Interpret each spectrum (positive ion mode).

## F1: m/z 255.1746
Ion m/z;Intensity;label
92.040;0.082;
133.065;0.178;C9H9O+
149.096;0.134;C10H13O+
157.102;0.118;C12H13+
169.101;0.140;C13H13+
171.117;0.117;C13H15+
185.133;0.115;C14H17+
195.117;0.289;C15H15+
197.132;1.000;C15H17+
199.112;0.267;C14H15O+
204.964;0.401;
209.133;0.158;C16H17+
211.148;0.637;C16H19+
212.156;0.480;C16H20+•
213.127;0.284;C15H17O+
213.163;0.570;C16H21+
222.140;0.154;C17H18+•
255.174;0.781;C18H23O+ (precursor)
Identity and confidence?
Composition C18H23O+; not identified further. Estimated probability 0.95. Retention time: 8.6 min.

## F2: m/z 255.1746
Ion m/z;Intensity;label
143.086;0.066;C11H11+
145.102;0.060;C11H13+
149.096;0.101;C10H13O+
157.101;0.089;C12H13+
169.101;0.102;C13H13+
171.117;0.140;C13H15+
185.132;0.105;C14H17+
195.117;0.216;C15H15+
197.132;1.000;C15H17+
199.112;0.217;C14H15O+
204.962;0.262;
209.133;0.092;C16H17+
211.148;0.607;C16H19+
212.156;0.409;C16H20+•
213.127;0.187;C15H17O+
213.163;0.644;C16H21+
222.140;0.089;
255.174;0.543;C18H23O+ (precursor)
Annotation?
Composition C18H23O+; not identified further. Estimated probability 0.95. Retention time: 8.6 min.

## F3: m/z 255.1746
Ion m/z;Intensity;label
127.994;0.046;
135.895;0.046;
141.069;0.057;
143.086;0.069;C11H11+
169.101;0.111;C13H13+
185.133;0.088;C14H17+
195.088;0.078;
195.117;0.234;C15H15+
197.132;0.379;C15H17+
199.111;0.285;C14H15O+
204.878;0.059;
204.965;0.317;
209.133;0.092;C16H17+
211.148;1.000;C16H19+
212.155;0.095;
213.163;0.236;C16H21+
249.904;0.058;
255.174;0.323;C18H23O+ (precursor)
What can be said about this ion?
Composition C18H23O+; not identified further. Estimated probability 0.95. Retention time: 9.7 min.

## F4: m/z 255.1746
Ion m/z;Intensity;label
100.042;0.063;
141.070;0.073;C11H9+
152.022;0.063;
165.913;0.065;
169.101;0.100;C13H13+
185.133;0.138;C14H17+
195.117;0.159;C15H15+
197.132;0.430;C15H17+
199.111;0.327;C14H15O+
204.960;0.469;
209.133;0.083;C16H17+
211.148;1.000;C16H19+
212.156;0.144;C16H20+•
213.163;0.171;C16H21+
222.095;0.077;
249.897;0.067;
252.277;0.103;
255.174;0.427;C18H23O+ (precursor)
Annotation?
Composition C18H23O+; not identified further. Estimated probability 0.95. Retention time: 9.7 min.

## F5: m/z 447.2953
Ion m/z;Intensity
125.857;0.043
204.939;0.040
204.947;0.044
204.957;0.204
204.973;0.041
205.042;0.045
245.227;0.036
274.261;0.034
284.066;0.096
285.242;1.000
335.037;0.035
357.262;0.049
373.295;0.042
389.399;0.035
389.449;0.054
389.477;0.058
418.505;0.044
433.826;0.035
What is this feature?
No confident match or formula. Retention time: 12.3 min.

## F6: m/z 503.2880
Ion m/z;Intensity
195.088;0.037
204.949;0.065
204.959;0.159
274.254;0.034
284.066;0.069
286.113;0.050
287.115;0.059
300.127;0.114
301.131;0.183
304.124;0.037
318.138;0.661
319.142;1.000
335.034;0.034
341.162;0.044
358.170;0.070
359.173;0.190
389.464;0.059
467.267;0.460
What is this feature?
No annotation. Retention time: 13.5 min.

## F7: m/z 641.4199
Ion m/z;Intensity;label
204.945;0.305;
249.887;0.080;
275.164;0.100;C17H23O3+
284.066;0.170;
373.252;0.072;C27H33O+
373.289;0.061;C28H37+
377.247;0.235;C26H33O2+
391.283;0.200;
411.266;0.136;
429.277;0.111;
433.275;0.082;
471.285;0.073;
472.445;0.078;
549.355;0.065;
563.387;0.214;C40H51O2+
577.636;0.062;
581.397;1.000;C40H53O3+
641.419;0.069;C42H57O5+ (precursor)
What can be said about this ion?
Composition C42H57O5+; not identified further. Class: Prenol lipids. Estimated probability 0.96. Retention time: 22.9 min.
Ranked candidates for C42H58O6 [M+H-H2O]+: Fucoxanthin, CC(=O)OC1CC(C)(C)C(=C=CC(C)=CC=CC(C)=CC=CC=C(C)C=CC=C(C)C(=O)CC23OC2(C)CC(O)CC3(C)C)C(C)(O)C1 0.29; not listed 0.71

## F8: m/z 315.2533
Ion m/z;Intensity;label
121.102;0.027;C9H13+
139.112;0.065;C9H15O+
149.096;0.028;C10H13O+
157.121;0.015;
172.153;0.016;
176.206;0.017;
185.117;0.334;C10H17O3+
203.128;0.478;C10H19O4+
204.870;0.020;
204.947;0.036;
204.956;0.099;
249.878;0.020;
258.722;0.015;
259.190;1.000;C14H27O4+
271.901;0.016;
284.067;0.056;
302.351;0.022;
310.279;0.019;
Which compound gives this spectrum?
C18H34O4, [M+H]+: Dibutyl sebacate or an isomer (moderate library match). CCCCOC(=O)CCCCCCCCC(=O)OCCCC. Compound class: Lipids and lipid-like molecules > Fatty Acyls. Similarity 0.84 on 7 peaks. Retention time: 23.3 min.

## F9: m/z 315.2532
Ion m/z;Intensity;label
121.101;0.039;C9H13+
139.112;0.058;C9H15O+
146.981;0.014;
153.913;0.014;
154.000;0.016;
156.980;0.012;
157.123;0.013;C9H17O2+ (*CCCCC(=O)OCCCC)
185.117;0.330;C10H17O3+
203.128;0.488;C10H19O4+
204.950;0.107;
231.764;0.016;
236.167;0.016;
241.182;0.022;
249.879;0.013;
258.762;0.016;
259.190;1.000;C14H27O4+ (*OC(=O)CCCCCCCCC(=O)OCCCC)
284.067;0.048;
284.265;0.015;
Best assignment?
[M+H]+ of Dibutyl sebacate (C18H34O4); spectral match. CCCCOC(=O)CCCCCCCCC(=O)OCCCC. Belongs to Lipids and lipid-like molecules / Fatty Acyls. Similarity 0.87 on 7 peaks. Retention time: 23.4 min.

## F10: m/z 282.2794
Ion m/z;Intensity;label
95.086;0.032;
109.101;0.033;
121.101;0.037;
123.117;0.023;
135.117;0.064;C10H15+
149.133;0.119;C11H17+
151.148;0.044;C11H19+
163.148;0.097;
165.164;0.034;
170.154;0.025;
177.164;0.081;
181.159;0.024;
191.179;0.050;
204.949;0.096;
212.201;0.025;
247.242;1.000;C18H31+
274.243;0.024;
282.279;0.108;C18H36NO+ (precursor)
Annotation?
Composition C18H36NO+; not identified further. Class: Fatty Acyls. Estimated probability 1.00. Retention time: 23.4 min.

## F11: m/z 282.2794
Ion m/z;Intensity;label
71.016;0.028;
95.085;0.043;C7H11+
121.102;0.035;
135.117;0.091;C10H15+
137.133;0.036;
149.133;0.084;C11H17+
151.148;0.028;
153.127;0.026;
156.138;0.027;
163.148;0.078;
177.164;0.089;
191.180;0.056;
198.184;0.030;
204.947;0.165;
212.201;0.040;
226.216;0.030;
247.242;1.000;C18H31+
282.279;0.141;C18H36NO+ (precursor)
Annotation?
Composition C18H36NO+; not identified further. Estimated probability 1.00. Retention time: 23.4 min.

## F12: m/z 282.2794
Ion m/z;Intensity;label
98.953;0.047;
108.025;0.044;
113.050;0.044;
125.086;0.052;
135.117;0.071;C10H15+
149.133;0.100;C11H17+
163.148;0.100;
177.164;0.107;
183.981;0.044;
204.940;0.051;
204.949;0.327;
205.035;0.070;
247.242;1.000;C18H31+
249.870;0.059;
252.236;0.069;
259.865;0.051;
278.704;0.050;
282.279;0.133;C18H36NO+ (precursor)
What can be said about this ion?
Composition C18H36NO+; not identified further. Estimated probability 0.93. Retention time: 23.5 min.

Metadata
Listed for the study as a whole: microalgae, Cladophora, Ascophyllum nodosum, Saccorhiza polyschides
Mass spectrometer: LTQ Orbitrap
Study design: Comparative untargeted metabolomics of ethyl acetate extracts from seven seaweeds and many microalgal strains from a culture collection, to explore chemical diversity across algal groups. A second analysis compares strains within genera, including four Dunaliella tertiolecta strains from different environments.
Run details: material: microalgal culture extract; extract: ethyl acetate; strain: CCAP 941-1A
Study: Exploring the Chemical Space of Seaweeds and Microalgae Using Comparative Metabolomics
